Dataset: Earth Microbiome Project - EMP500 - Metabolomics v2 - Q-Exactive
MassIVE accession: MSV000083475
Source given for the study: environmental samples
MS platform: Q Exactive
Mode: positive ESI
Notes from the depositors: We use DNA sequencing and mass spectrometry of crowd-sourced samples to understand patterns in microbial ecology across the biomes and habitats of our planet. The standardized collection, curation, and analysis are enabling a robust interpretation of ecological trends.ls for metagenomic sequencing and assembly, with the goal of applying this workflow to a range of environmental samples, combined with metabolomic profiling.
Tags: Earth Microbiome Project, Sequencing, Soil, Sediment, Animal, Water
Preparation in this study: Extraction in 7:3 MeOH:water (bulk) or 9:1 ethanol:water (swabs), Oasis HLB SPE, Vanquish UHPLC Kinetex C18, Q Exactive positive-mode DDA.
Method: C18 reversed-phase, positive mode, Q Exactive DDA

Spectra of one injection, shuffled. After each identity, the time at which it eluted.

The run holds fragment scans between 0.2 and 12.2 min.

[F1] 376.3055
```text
54.0599   30
64.9514   27
72.0447   212 <C3H6NO+>
85.9263   26
89.0598   85
91.0543   33
226.2164   40
247.3111   34
270.2426   999 <C16H32NO2+ (loss of C4H10O3)>
348.3102   44 <C19H42NO4+ (loss of CO)>
358.2949   272 <C20H40NO4+ (loss of H2O)>
```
Ion formula probably C20H42NO5+. (p = 0.85). RT = 6.0 min

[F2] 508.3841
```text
72.0447   177 <C3H6NO+>
87.0440   32
89.0597   220 <C4H9O2+>
112.0875   24
133.0858   138 <C6H13O3+>
171.1466   24
226.2170   50 <C14H28NO+>
252.2320   84 <C16H30NO+>
270.2426   999 <C16H32NO2+>
454.9123   27
490.3732   274 <C26H52NO7+ (loss of H2O)>
```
Ion C26H54NO8+; neutral C26H53NO8, RDBE 1; structure open. RT = 6.0 min

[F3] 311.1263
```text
55.0547   498 <C4H7+>
57.0340   403 <C3H5O+>
57.0704   411 <C4H9+>
58.0655   55
67.0545   132 <C5H7+>
69.0702   941 <C5H9+>
71.0858   311 <C5H11+>
79.0545   82 <C6H7+>
81.0702   218 <C6H9+>
83.0856   999 <C6H11+>
85.1013   127 <C6H13+>
93.0697   92 <C7H9+>
95.0855   169 <C7H11+>
97.0647   86 <C6H9O+>
97.1012   805 <C7H13+>
107.0858   90 <C8H11+>
109.1010   118 <C8H13+>
111.0803   60 <C7H11O+>
111.1167   229 <C8H15+>
121.1011   111 <C9H13+ (loss of C8H7NaO4)>
123.1171   59 <C9H15+ (loss of C8H5NaO4)>
125.0964   59 <C8H13O+ (loss of C9H7NaO3)>
125.1326   58 <C9H17+ (loss of C8H3NaO4)>
135.1166   121 <C10H15+ (loss of C7H5NaO4)>
142.9386   610
184.2300   46
308.1989   47
311.1257   516 <C17H20NaO4+ (precursor)>
```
Ion C17H20NaO4+; neutral C17H20O4, RDBE 8; structure open. RT = 6.1 min

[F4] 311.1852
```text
55.0183   25
57.0703   199 <C4H9+>
81.0700   29
88.1077   30
93.0694   36
111.0442   76 <C6H7O2+>
111.0809   34
125.0956   34
153.0546   89 <C8H9O3+ (loss of C9H18O2)>
181.0493   48 <C9H9O4+ (loss of C8H18O)>
181.1219   40
191.1066   53 <C12H15O2+ (loss of C5H12O3)>
206.9836   30
209.1172   999 <C12H17O3+ (loss of C5H10O2)>
237.1120   758 <C13H17O4+ (loss of C4H10O)>
255.1236   140 <C13H19O5+ (loss of C4H8)>
268.2462   32
293.1745   47 <C17H25O4+ (loss of H2O)>
```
Ion formula C17H27O5+; adduct and structure open. (p = 0.99). RT = 5.2 min

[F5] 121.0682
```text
59.0496   271 <C3H7O+ (loss of C2H6S)>
61.0110   21
63.0267   999 <C2H7S+ (loss of C3H6O)>
70.9419   18
79.0543   26
88.9525   13
91.0543   27
93.0699   42
95.0492   11
105.0698   30
121.0681   588 <C5H13OS+ (precursor)>
```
C5H13OS+; most likely C5H13OS as [M]+. No structure assigned. (p = 0.94). RT = 5.1 min.
Structure candidates for C5H13OS [M]+, most likely first: 2-hydroxypropyl(dimethyl)sulfanium, CC(O)C[S+](C)C 0.15; CCC(O)[S+](C)C (in silico) 0.06; CC(CO)[S+](C)C (in silico) 0.06; 3-hydroxypropyl(dimethyl)sulfanium, C[S+](C)CCCO 0.03; other 0.70

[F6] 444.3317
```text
58.0655   81 <C3H8N+>
60.0813   44
69.0702   47 <C5H9+>
83.0857   49 <C6H11+>
86.0642   34
95.0859   68 <C7H11+>
100.1118   78 <C6H14N+>
113.9634   151
144.1019   77 <C7H14NO2+>
161.9130   39
172.9772   70
211.9312   65
236.1492   208 <C10H22NO5+>
252.9296   40
259.1367   87
283.2256   52 <C17H31O3+ (loss of C7H15NO3)>
332.6699   43
444.3311   999 <C24H46NO6+ (precursor)>
```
Level 3: LDGTS 14:1 | C24H45NO6 | [M+H]+. The chain is known only by its carbons and double bonds. RT = 5.6 min

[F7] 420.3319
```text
64.0853   20
69.0699   20
72.0446   227 <C3H6NO+>
89.0597   187
133.0858   136
170.8255   22
226.2169   50 <C14H28NO+ (loss of C8H18O5)>
242.2468   33
252.2324   62
270.2426   999 <C16H32NO2+ (loss of C6H14O4)>
278.9337   25
392.3372   47 <C21H46NO5+ (loss of CO)>
402.3214   326 <C22H44NO5+ (loss of H2O)>
420.3340   30 <C22H46NO6+ (precursor)>
```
Ion formula probably C22H46NO6+. (p = 0.87). RT = 6.0 min

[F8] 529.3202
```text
59.0496   11
73.0285   13
73.0650   42 <C4H9O+>
75.9919   10
87.0441   399 <C4H7O2+>
89.0597   999 <C4H9O2+>
107.0701   31
113.0599   13
116.0985   11
117.0910   35
131.0701   82 <C6H11O3+>
133.0858   323 <C6H13O3+>
175.0964   27
177.1121   48 <C8H17O4+>
476.7741   14
```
Ion formula C24H49O12+; adduct and structure open. (p = 0.98). RT = 3.1 min.
Structure candidates, most likely first: dodecaethylene glycol, OCCOCCOCCOCCOCCOCCOCCOCCOCCOCCOCCOCCO as [M+H-H2O]+ 0.25; C=COCCOCCOCCOCCOCCOCCOCCOCCOCCOCCOCCO as [M+H]+ 0.23; CCOCCOCCOCCOCCOCCOCCOCCOCCOCCOCCC(=O)OC as [M+H]+ 0.09; 18-Crown-6, C1COCCOCCOCCOCCOCCO1 as [2M+H]+ 0.04; C1COCCOCCOCCOCCOCCOCCOCCOCCOCCOCCOCCO1 as [M+H]+ 0.03; other 0.36

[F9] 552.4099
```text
69.0699   38
69.9556   25
72.0447   191 <C3H6NO+>
87.0444   50 <C4H7O2+>
89.0597   289 <C4H9O2+>
133.0858   77 <C6H13O3+>
168.0779   51
184.0724   36
226.2163   41 <C14H28NO+>
227.2170   32
252.2328   68 <C16H30NO+>
270.2425   999 <C16H32NO2+>
295.0301   35
298.2817   28
354.9549   32
534.4001   169 <C28H56NO8+ (loss of H2O)>
```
C28H58NO9+ fits the precursor and fragments; [M+H]+ of C28H57NO9. Structure not assigned. RT = 6.1 min

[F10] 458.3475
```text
57.0703   244 <C4H9+>
71.0859   617 <C5H11+>
78.0001   48
85.1015   276 <C6H13+>
89.0597   999
121.0648   815 <C8H9O+>
133.0858   652
147.0815   64
165.0909   585 <C10H13O2+>
177.1115   72
206.8515   65
209.1168   180 <C12H17O3+>
247.2059   185 <C17H27O+>
291.2321   136
315.1795   737 <C16H27O6+ (loss of C9H21N)>
369.9262   68
432.8893   69
441.3209   169 <C25H45O6+ (loss of NH3)>
```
Ion formula C25H48NO6+; adduct and structure open. Likely class: Benzene and substituted derivatives. (p = 1.00). RT = 7.0 min

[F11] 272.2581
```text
53.9942   26
57.0703   47 <C4H9+>
62.0604   999 <C2H8NO+>
69.0701   39
71.0858   59 <C5H11+>
85.1014   43 <C6H13+ (loss of C10H21NO2)>
95.0854   41 <C7H11+ (loss of C9H23NO2)>
109.1015   46 <C8H13+ (loss of C8H21NO2)>
122.9177   31
255.2302   170
272.2591   167 <C16H34NO2+ (precursor)>
```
N-acylethanolamine; NAE 14:0; C16H33NO2; [M+H]+. The spectrum gives chain length, not branching or attachment site. RT = 6.5 min

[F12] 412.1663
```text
50.9618   27
91.0541   68 <C7H7+ benzyl/tropylium>
103.0058   39
107.0491   634 <C7H7O+ hydroxybenzyl>
125.0084   31
173.0723   45
178.1356   42
200.0818   222 <C11H10N3O+>
208.0444   34
261.1024   115 <C17H13N2O+ (*c1ncc(-c2ccc(O)cc2)nc1Cc1ccccc1)>
278.1285   999 <C17H16N3O+ (*Nc1ncc(-c2ccc(O)cc2)nc1Cc1ccccc1)>
288.1133   132 <C18H14N3O+ (loss of C7H8O2)>
412.1654   966 <C25H22N3O3+ (precursor)>
```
Coelenteramide, C25H21N3O3, [M+H]+, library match (level 2). SMILES O=C(Cc1ccc(O)cc1)Nc1ncc(-c2ccc(O)cc2)nc1Cc1ccccc1 Regioisomers cannot be ruled out by MS2. (Benzene and substituted derivatives). RT = 4.6 min

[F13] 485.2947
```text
59.0497   17
73.0287   17
73.0651   73 <C4H9O+>
87.0441   436 <C4H7O2+>
89.0598   999 <C4H9O2+>
107.0701   39
117.0908   51 <C6H13O2+>
130.0864   10
131.0702   67 <C6H11O3+>
133.0859   382 <C6H13O3+>
175.0961   28
177.1120   43 <C8H17O4+>
447.3445   16
```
Ion formula C22H45O11+; adduct and structure open. (p = 0.97). RT = 3.3 min

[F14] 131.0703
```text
59.0495   221 <C3H7O+ (loss of C3H4O2)>
69.0338   95 <C4H5O+ (loss of C2H6O2)>
71.9296   151
72.9374   53
87.0441   999 <C4H7O2+ (loss of C2H4O)>
89.9399   70
90.0630   51
90.9474   27
91.0544   69
107.9504   125
112.0759   22
125.9609   202
131.0699   64 <C6H11O3+ (precursor)>
```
Ion formula C6H11O3+; adduct and structure open. This ion alone may not settle the call. (p = 0.98). RT = 3.2 min

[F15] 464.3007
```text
83.0493   236 <C5H7O+>
95.0854   307 <C7H11+>
106.0499   530 <C3H8NO3+>
107.0854   553 <C8H11+>
109.1011   999 <C8H13+>
119.0857   229 <C9H11+>
121.1011   675 <C9H13+>
123.1166   254 <C9H15+>
133.1006   379 <C10H13+>
135.0801   272 <C9H11O+>
135.1168   979 <C10H15+>
145.1010   385 <C11H13+>
147.1165   336 <C11H15+>
149.0954   217 <C10H13O+>
151.1115   777 <C10H15O+>
159.1166   484 <C12H15+>
161.1324   269 <C12H17+>
163.1118   222 <C11H15O+>
171.1165   445 <C13H15+>
173.1322   324 <C13H17+>
177.1274   257 <C12H17O+>
185.1322   472 <C14H17+>
187.1481   202 <C14H19+>
214.1428   215 <C11H20NO3+>
241.1957   302 <C18H25+>
346.2384   237 <C21H32NO3+ (loss of C5H10O3)>
428.2792   435 <C26H38NO4+ (loss of 2 H2O)>
446.2903   271 <C26H40NO5+ (loss of H2O)>
```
Ion formula C26H42NO6+; adduct and structure open. (p = 1.00). RT = 5.4 min

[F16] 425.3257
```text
57.0703   365 <C4H9+>
67.0546   999 <C5H7+>
69.0702   77 <C5H9+>
71.0858   262 <C5H11+>
81.0700   150 <C6H9+>
83.0857   119 <C6H11+>
85.0649   298 <C5H9O+>
85.1013   132 <C6H13+>
90.8898   23
93.0697   25
95.0494   131 <C6H7O+>
95.0855   245 <C7H11+>
97.1012   86 <C7H13+>
109.1014   155 <C8H13+>
113.0597   160 <C6H9O2+>
123.1169   44 <C9H15+>
131.0702   122 <C6H11O3+>
239.2363   43 <C16H31O+ (loss of C9H14O4)>
243.2095   27
425.3270   435 <C25H45O5+ (precursor)>
```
Ion formula C25H45O5+; adduct and structure open. (p = 0.99). RT = 6.7 min

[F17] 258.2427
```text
57.0703   90 <C4H9+>
58.0656   832 <C3H8N+>
67.0546   10
71.0858   44 <C5H11+ (loss of C10H21NO2)>
76.0759   999 <C3H10NO+ (loss of C12H22O)>
81.0698   15
83.0860   12
85.1012   30
95.0854   51 <C7H11+ (loss of C8H21NO2)>
109.1014   31
183.1740   11
240.2321   165 <C15H30NO+ (loss of H2O)>
241.2157   31
258.2428   135 <C15H32NO2+ (precursor)>
```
C15H32NO2+; most likely C15H31NO2 as [M+H]+. No structure assigned. (p = 0.99). RT = 5.9 min.
Structure candidates for C15H31NO2 [M+H]+, most likely first: Lauric isopropanolamide, CCCCCCCCCCCC(=O)NCC(C)O 0.30; N-(3-hydroxypropyl)dodecanamide, CCCCCCCCCCCC(=O)NCCCO 0.03; other 0.67

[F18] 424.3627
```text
57.0703   281 <C4H9+>
71.0858   278 <C5H11+>
73.0650   47 <C4H9O+>
73.8969   18
83.0857   22
85.1012   211 <C6H13+>
87.0444   27
89.0597   999
91.0756   22
97.1010   52 <C7H13+>
107.0700   48 <C4H11O3+>
111.1166   27
117.0902   33
131.9580   21
133.0858   487
151.0959   21
177.1116   93
183.1303   20
239.1484   131 <C10H23O6+ (loss of C12H27N)>
257.2470   26
270.2422   32
328.7950   21
328.8414   20
348.2386   20
380.4436   24
407.3369   188 <C22H47O6+ (loss of NH3)>
```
[M+NH4]+ of C22H46O6: Laureth-5, CCCCCCCCCCCCOCCOCCOCCOCCOCCO, or an isomer much like it. Likely class: Organooxygen compounds. (p = 0.94). RT = 6.5 min.
Structure candidates for C22H46O6 [M+NH4]+, most likely first: Laureth-5, CCCCCCCCCCCCOCCOCCOCCOCCOCCO 0.35; CCCCCC(C)CCCCCOCCOCCOCCOCCOCCO 0.07; CCCCCCCCC(C)CCOCCOCCOCCOCCOCCO 0.06; CCCCCCC(C)CCCCOCCOCCOCCOCCOCCO 0.03; other 0.49

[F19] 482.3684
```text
51.9494   36
57.0403   34
57.0703   332 <C4H9+>
58.0619   35
59.0495   254 <C3H7O+>
69.0698   38
71.0858   359 <C5H11+>
73.0650   46 <C4H9O+>
82.8689   45
85.1012   206 <C6H13+>
87.0441   160 <C4H7O2+>
89.0597   502 <C4H9O2+>
94.0802   42
103.0389   999 <C4H7O3+>
103.0752   377 <C5H11O2+>
107.0696   44 <C4H11O3+>
133.0858   127 <C6H13O3+>
147.0648   107 <C6H11O4+>
147.1018   242 <C7H15O3+>
177.1118   44 <C8H17O4+>
182.9807   51
257.2467   53 <C16H33O2+>
297.1522   65
389.6959   47
```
C24H52NO8+; most likely C24H48O8 as [M+NH4]+. No structure assigned. (p = 0.97). RT = 7.1 min.
Structure candidates for C24H48O8 [M+NH4]+, most likely first: 3,6,9,12,15,18-Hexaoxatriacontanoic acid, CCCCCCCCCCCCOCCOCCOCCOCCOCCOCC(=O)O 0.24; CCCCCCCCOCCOCCOCCOCCOCCOCC(=O)OC(C)(C)C 0.07; other 0.69

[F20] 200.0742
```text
65.0389   43 <C5H5+ (loss of C4H9NO2S)>
74.0658   34
91.0542   612 <C7H7+ (loss of C2H7NO2S)>
107.0492   113 <C7H7O+ (loss of C2H7NOS)>
109.0648   999 <C7H9O+ (loss of C2H5NOS)>
119.0602   411
124.0524   44
155.0162   678 <C7H7O2S+ (loss of C2H7N)>
176.0565   40
```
Ion formula C9H14NO2S+; adduct and structure open. Likely class: Benzene and substituted derivatives. (p = 1.00). RT = 4.1 min
